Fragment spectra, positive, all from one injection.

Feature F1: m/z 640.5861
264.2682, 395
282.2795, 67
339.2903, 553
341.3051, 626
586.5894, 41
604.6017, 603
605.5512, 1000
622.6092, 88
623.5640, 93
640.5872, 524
Ion formula C39H78NO5+; adduct and structure open. Likely class: Glycerolipids. (p = 1.00). Retention 510 s.

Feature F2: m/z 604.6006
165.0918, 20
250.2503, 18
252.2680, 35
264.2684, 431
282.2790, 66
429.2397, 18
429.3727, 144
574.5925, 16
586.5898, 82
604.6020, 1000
Ion formula C40H78NO2+; adduct and structure open. Likely class: Sphingolipids. (p = 0.96). Retention 512 s.

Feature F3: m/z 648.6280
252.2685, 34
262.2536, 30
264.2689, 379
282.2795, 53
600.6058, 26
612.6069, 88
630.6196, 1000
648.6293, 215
[M+H]+ of Cer 18:1;O2/24:1, C42H81NO3 (rule-based lipid annotation). Retention 515 s.

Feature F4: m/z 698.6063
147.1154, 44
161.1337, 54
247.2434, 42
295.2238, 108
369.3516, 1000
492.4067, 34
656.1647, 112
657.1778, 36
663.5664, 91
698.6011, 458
C45H80NO4+; most likely C45H76O4 as [M+NH4]+. No structure assigned. Likely class: Steroids and steroid derivatives. (p = 0.95). Retention 518 s.

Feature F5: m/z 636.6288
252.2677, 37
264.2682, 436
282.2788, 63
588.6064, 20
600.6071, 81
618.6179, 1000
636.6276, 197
[M+H]+ of Cer 18:1;O2/23:0, C41H81NO3 (rule-based lipid annotation). Retention 522 s.

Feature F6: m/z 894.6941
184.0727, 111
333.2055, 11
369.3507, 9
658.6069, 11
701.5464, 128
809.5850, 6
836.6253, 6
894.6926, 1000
Level 3: PC 44:4 | C52H96NO8P | [M+H]+. Retention 524 s.

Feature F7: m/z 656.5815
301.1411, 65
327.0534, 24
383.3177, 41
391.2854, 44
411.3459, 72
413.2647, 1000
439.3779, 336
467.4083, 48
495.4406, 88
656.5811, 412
Lipid: TG 36:0 (C39H74O6, [M+NH4]+). Retention 525 s.

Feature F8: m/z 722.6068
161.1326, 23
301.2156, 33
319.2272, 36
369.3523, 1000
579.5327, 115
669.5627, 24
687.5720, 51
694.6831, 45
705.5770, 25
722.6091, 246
[M+NH4]+ of CE 20:4;O2, C47H76O4. (p = 0.92). Retention 526 s.

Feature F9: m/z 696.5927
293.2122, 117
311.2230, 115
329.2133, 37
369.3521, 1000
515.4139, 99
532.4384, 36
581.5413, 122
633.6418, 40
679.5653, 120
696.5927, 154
C45H78NO4+; most likely C45H74O4 as [M+NH4]+. No structure assigned. Likely class: Steroids and steroid derivatives. (p = 0.97). Retention 533 s.

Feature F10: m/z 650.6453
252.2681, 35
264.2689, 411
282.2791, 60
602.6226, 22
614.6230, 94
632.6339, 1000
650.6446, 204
Fragments are those of a ceramide. Mass fits Cer 18:1;O2/24:0, C42H83NO3, as [M+H]+. Retention 538 s.

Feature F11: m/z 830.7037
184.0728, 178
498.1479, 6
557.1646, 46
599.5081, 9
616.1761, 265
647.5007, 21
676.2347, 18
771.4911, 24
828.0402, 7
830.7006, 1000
Level 3: PC O-40:1 | C48H96NO7P | [M+H]+. Retention 544 s.

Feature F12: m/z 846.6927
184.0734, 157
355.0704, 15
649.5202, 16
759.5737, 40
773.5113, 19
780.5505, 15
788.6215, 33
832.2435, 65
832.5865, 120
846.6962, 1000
phosphatidylcholine; PC 40:0; C48H96NO8P; [M+H]+. Only the total of carbons and double bonds is known. Retention 546 s.

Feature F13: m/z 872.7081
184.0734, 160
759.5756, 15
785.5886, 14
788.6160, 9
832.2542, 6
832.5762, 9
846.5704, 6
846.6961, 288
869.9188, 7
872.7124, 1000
Level 3: PC 42:1 | C50H98NO8P | [M+H]+. Retention 547 s.

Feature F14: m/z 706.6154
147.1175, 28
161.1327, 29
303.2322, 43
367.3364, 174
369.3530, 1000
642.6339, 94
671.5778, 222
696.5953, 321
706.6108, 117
[M+NH4]+ of CE 20:4;O, C47H76O3. (p = 0.92). Retention 558 s.

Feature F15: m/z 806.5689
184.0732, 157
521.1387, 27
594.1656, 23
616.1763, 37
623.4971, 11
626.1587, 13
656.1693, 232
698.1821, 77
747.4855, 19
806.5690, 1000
Level 3: PC 38:6 | C46H80NO8P | [M+H]+. Retention 578 s.

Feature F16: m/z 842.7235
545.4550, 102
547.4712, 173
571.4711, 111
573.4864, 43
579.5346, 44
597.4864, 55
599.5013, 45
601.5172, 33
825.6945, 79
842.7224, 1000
Lipid: TG 50:5 (C53H92O6, [M+NH4]+). Retention 589 s.

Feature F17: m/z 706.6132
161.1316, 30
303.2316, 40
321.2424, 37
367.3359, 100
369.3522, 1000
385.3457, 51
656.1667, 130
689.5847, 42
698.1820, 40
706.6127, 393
[M+NH4]+ of CE 20:4;O, C47H76O3. (p = 0.97). Retention 590 s.

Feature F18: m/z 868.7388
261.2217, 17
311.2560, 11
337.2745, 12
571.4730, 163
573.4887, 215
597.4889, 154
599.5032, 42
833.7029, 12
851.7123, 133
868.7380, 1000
Level 3: TG 52:6 | C55H94O6 | [M+NH4]+. Retention 591 s.

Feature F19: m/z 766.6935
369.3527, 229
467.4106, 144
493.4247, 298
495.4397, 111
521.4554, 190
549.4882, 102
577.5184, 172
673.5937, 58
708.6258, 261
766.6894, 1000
triacylglycerol; TG 44:1; C47H88O6; [M+NH4]+. Retention 593 s.

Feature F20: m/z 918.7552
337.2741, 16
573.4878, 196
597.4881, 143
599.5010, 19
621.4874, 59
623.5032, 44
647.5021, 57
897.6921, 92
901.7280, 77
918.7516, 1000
triacylglycerol; TG 56:9; C59H96O6; [M+NH4]+. Retention 593 s.

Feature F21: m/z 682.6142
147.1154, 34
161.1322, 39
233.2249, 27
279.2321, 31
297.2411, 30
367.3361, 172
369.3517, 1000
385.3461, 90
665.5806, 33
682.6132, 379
[M+NH4]+ of CE 18:2;O, C45H76O3. (p = 0.94). Retention 595 s.

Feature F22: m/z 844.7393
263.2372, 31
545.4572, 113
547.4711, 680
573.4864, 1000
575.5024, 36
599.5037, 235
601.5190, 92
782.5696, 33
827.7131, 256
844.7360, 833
[M+NH4]+ of TG 50:4, C53H94O6 (rule-based lipid annotation). Only the total of carbons and double bonds is known. Retention 598 s.

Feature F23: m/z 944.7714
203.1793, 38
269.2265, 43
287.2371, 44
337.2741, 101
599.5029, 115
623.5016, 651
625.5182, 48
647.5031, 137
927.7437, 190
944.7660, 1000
Level 3: TG 58:10 | C61H98O6 | [M+NH4]+. Retention 599 s.

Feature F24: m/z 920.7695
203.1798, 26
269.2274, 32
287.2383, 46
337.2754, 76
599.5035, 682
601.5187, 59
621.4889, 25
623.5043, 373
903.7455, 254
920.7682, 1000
[M+NH4]+ of TG 56:8, C59H98O6 (rule-based lipid annotation). Retention 601 s.

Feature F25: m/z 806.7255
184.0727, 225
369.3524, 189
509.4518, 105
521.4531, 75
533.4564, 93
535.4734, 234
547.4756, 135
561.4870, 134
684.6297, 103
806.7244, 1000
[M+NH4]+ of TG 47:2, C50H92O6 (rule-based lipid annotation). Retention 603 s.

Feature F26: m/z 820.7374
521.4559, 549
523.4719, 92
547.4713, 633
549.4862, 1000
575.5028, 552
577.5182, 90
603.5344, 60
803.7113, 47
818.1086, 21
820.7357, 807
triacylglycerol; TG 48:2; C51H94O6; [M+NH4]+. Only the total of carbons and double bonds is known. Retention 608 s.

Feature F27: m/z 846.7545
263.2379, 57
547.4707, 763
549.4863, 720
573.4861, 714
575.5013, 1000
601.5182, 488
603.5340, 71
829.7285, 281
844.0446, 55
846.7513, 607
[M+NH4]+ of TG 50:3, C53H96O6 (rule-based lipid annotation). Retention 611 s.

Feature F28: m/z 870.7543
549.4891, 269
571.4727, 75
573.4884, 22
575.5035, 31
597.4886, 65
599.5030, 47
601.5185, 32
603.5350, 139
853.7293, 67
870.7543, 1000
triacylglycerol; TG 52:5; C55H96O6; [M+NH4]+. Retention 611 s.

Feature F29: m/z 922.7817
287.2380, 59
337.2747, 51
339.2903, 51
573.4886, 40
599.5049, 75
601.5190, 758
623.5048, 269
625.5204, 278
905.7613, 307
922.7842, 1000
[M+NH4]+ of TG 56:7, C59H100O6 (rule-based lipid annotation). Retention 612 s.

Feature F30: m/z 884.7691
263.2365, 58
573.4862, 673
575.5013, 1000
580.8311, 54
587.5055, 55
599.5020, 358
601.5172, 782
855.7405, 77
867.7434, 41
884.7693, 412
[M+NH4]+ of TG 53:5, C56H98O6 (rule-based lipid annotation). Retention 613 s.

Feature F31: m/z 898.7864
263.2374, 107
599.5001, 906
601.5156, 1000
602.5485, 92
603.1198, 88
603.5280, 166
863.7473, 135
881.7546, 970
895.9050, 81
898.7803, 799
Level 3: TG 54:5 | C57H100O6 | [M+NH4]+. Retention 616 s.

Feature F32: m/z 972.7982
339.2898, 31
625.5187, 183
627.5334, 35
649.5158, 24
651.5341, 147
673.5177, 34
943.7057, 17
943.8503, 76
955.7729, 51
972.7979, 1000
[M+NH4]+ of TG 60:10, C63H102O6 (rule-based lipid annotation). Sum composition; the individual chains are not resolved. Retention 617 s.

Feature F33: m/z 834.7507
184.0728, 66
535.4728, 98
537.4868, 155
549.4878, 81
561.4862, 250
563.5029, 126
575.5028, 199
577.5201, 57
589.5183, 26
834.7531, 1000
Level 3: TG 49:2 | C52H96O6 | [M+NH4]+. Only the total of carbons and double bonds is known. Retention 620 s.

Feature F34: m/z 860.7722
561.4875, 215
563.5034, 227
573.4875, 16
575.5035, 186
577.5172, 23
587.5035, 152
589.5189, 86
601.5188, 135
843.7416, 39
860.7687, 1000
Level 3: TG 51:3 | C54H98O6 | [M+NH4]+. Retention 621 s.

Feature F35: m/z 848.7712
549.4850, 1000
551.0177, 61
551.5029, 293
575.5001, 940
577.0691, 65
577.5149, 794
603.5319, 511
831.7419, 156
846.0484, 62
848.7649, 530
triacylglycerol; TG 50:2; C53H98O6; [M+NH4]+. Retention 623 s.

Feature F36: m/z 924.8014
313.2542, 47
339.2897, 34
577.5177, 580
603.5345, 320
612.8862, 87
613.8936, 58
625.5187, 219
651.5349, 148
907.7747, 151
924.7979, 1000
triacylglycerol; TG 56:6; C59H102O6; [M+NH4]+. Retention 629 s.

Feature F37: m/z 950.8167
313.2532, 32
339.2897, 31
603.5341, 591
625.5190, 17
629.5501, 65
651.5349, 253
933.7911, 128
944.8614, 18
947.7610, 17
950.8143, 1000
[M+NH4]+ of TG 58:7, C61H104O6 (rule-based lipid annotation). Retention 629 s.

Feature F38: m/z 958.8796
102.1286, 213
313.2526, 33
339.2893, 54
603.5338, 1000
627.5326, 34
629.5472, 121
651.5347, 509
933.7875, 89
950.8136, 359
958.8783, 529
Ion formula C61H116NO6+; adduct and structure open. Likely class: Glycerolipids. (p = 0.92). Retention 630 s.

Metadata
Species: Mus musculus
Preparation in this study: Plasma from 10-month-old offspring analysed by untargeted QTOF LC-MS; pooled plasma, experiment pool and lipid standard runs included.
Sample metadata: material: plasma; treatment: maternal Mediterranean diet plus BPA; time: 10 months
Title: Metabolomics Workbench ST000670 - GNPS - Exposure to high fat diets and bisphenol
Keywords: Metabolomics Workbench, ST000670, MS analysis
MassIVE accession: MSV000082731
